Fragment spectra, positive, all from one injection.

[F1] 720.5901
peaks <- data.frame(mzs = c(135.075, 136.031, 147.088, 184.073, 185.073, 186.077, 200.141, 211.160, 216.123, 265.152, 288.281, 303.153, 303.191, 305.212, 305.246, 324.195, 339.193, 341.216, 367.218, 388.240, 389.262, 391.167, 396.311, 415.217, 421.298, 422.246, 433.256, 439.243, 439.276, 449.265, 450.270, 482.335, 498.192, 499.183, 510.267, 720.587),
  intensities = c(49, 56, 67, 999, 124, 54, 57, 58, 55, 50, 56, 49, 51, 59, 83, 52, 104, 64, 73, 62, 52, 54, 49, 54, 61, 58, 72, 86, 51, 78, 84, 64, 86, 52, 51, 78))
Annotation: Lipid: PC O-32:0 (C40H82NO7P, [M+H]+). RT = 8.3 min

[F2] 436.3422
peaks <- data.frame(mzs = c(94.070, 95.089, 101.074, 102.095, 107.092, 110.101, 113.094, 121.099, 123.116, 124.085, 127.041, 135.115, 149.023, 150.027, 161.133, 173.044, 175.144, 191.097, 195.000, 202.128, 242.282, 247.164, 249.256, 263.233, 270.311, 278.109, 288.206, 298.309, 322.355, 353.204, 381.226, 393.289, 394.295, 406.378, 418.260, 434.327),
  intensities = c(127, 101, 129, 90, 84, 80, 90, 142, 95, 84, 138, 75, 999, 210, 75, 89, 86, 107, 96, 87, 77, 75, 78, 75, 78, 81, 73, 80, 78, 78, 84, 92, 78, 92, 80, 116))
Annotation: Composition C26H46NO4+; not identified further. RT = 10.0 min

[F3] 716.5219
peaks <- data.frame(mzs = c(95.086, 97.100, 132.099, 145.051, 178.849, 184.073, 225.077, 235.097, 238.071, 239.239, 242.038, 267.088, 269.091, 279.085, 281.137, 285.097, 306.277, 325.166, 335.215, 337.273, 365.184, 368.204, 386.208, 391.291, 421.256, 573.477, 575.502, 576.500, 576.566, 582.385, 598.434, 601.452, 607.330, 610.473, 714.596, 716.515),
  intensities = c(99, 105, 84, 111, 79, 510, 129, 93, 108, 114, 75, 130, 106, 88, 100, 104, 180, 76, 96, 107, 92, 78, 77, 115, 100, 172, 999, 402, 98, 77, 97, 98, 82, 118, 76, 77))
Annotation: Composition C39H75NO8P+; not identified further. RT = 10.7 min

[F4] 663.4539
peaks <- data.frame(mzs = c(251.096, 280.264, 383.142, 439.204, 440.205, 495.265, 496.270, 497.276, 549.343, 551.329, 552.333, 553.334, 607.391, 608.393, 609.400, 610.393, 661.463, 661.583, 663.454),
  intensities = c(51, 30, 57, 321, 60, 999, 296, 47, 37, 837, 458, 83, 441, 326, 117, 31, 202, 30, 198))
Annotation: [M+H]+, C42H63O4P, C(C)(C)(C)c1cc(C(C)(C)C)ccc1OP(=O)(Oc1ccc(C(C)(C)C)cc1C(C)(C)C)Oc1ccc(C(C)(C)C)cc1C(C)(C)C, Tris(2,4-di-tert-butylphenyl)phosphate [level 2] A positional isomer or stereoisomer could give the same spectrum. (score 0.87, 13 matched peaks). RT = 11.8 min

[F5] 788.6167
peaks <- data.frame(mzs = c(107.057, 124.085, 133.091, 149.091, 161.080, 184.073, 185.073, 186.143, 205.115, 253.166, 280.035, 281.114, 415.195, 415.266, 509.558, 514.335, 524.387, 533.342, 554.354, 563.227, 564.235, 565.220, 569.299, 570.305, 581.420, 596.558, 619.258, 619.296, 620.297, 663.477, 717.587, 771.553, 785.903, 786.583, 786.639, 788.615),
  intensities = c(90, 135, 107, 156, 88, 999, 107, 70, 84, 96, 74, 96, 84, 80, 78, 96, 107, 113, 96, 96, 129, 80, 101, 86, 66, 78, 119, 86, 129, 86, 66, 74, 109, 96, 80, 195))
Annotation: phosphatidylcholine; PC 36:1; C44H86NO8P; [M+H]+. RT = 12.8 min

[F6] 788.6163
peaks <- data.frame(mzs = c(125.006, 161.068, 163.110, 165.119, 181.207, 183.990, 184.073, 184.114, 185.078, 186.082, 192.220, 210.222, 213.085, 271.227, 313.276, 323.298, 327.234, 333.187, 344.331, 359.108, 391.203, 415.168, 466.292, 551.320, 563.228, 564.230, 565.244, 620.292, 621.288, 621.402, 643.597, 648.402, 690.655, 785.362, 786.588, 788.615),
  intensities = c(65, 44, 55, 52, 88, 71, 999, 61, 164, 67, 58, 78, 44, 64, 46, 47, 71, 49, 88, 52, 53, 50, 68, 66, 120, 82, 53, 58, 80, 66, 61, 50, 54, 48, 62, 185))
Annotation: Fragments are those of a phosphatidylcholine. Mass fits PC 36:1, C44H86NO8P, as [M+H]+. Sum composition; the individual chains are not resolved. RT = 12.9 min

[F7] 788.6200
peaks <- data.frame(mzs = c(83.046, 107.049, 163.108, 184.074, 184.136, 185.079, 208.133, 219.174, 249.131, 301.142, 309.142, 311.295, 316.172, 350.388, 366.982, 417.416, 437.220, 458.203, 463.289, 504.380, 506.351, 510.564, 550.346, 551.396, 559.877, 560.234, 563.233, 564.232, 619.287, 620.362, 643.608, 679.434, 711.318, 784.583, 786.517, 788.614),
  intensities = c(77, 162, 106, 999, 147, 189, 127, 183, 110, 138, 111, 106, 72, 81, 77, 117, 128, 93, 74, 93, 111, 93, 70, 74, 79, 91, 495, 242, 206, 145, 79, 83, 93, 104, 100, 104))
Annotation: phosphatidylcholine; PC 36:1; C44H86NO8P; [M+H]+. RT = 12.9 min

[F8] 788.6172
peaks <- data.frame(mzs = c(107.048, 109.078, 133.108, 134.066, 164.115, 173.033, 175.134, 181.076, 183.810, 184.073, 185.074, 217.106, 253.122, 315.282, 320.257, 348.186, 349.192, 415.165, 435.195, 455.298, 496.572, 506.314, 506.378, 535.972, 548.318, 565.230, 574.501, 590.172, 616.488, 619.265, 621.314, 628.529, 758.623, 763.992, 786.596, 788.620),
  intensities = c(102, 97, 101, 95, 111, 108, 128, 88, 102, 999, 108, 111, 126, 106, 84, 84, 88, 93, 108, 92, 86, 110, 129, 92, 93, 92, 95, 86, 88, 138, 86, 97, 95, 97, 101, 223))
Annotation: Level 3: PC 36:1 | C44H86NO8P | [M+H]+. RT = 13.0 min

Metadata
Source given for the study: Homo sapiens
Instrument: maXis
Food sample: FF10
Material: fermented food
Dataset: CF Sputum vs. Food
